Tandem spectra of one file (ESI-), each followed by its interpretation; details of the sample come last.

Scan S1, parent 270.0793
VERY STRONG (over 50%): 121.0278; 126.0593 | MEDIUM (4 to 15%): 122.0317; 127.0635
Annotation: No confident match or formula.

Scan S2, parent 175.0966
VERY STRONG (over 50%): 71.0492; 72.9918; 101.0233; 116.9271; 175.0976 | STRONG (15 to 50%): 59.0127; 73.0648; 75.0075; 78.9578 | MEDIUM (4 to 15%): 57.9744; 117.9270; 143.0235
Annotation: C8H15O4-; most likely C8H16O4 as [M-H]-. No structure assigned. (p = 0.97).
Ranked candidates for C8H16O4 [M-H]-: (2-butoxyethoxy)acetic acid, CCCCOCCOCC(=O)O (36%); 2-[2-(2-methylpropoxy)ethoxy]acetic acid, CC(C)COCCOCC(=O)O (10%); something else (54%)
Fragment ions: 175.0976: C8H15O4- (precursor); 101.0233: C4H5O3- (C4H10O lost); 75.0075: C2H3O3-; 73.0648: C4H9O-; 72.9918: C2HO3-; 71.0492: C4H7O-; 59.0127: C2H3O2-

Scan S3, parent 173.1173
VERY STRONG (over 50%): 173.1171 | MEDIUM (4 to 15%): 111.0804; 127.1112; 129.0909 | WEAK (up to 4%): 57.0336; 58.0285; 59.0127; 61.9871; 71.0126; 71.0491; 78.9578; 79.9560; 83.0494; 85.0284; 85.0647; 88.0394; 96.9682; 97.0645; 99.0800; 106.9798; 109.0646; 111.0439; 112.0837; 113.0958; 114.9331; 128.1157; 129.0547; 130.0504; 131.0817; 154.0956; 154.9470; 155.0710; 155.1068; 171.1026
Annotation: Composition C9H17O3-; not identified further. (p = 0.91).
Fragment ions: 173.1171: C9H17O3- (precursor); 155.1068: C9H15O2- (H2O lost); 129.0909: C7H13O2- (C2H4O lost); 129.0547: C6H9O3- (C3H8 lost); 127.1112: C8H15O- (CH2O2 lost); 113.0958: C7H13O- (C2H4O2 lost); 111.0804: C7H11O- (C2H6O2 lost); 111.0439: C6H7O2- (C3H10O lost); 99.0800: C6H11O- (C3H6O2 lost); 97.0645: C6H9O- (C3H8O2 lost); 85.0647: C5H9O- (C4H8O2 lost); 85.0284: C4H5O2- (C5H12O lost); 83.0494: C5H7O- (C4H10O2 lost); 71.0491: C4H7O-; 71.0126: C3H3O2-; 59.0127: C2H3O2-; 57.0336: C3H5O-

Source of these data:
Study organism: Rattus norvegicus
MS platform: Thermo Q Exactive HF-X Orbitrap
Run details: method: negative ion mode, reversed phase HSS T3; material: Rat H9C2 cell line; chromatography: Reversed phase; ACQUITY UPLC HSS T3 (100 x 2.1mm,1.8um)
Project: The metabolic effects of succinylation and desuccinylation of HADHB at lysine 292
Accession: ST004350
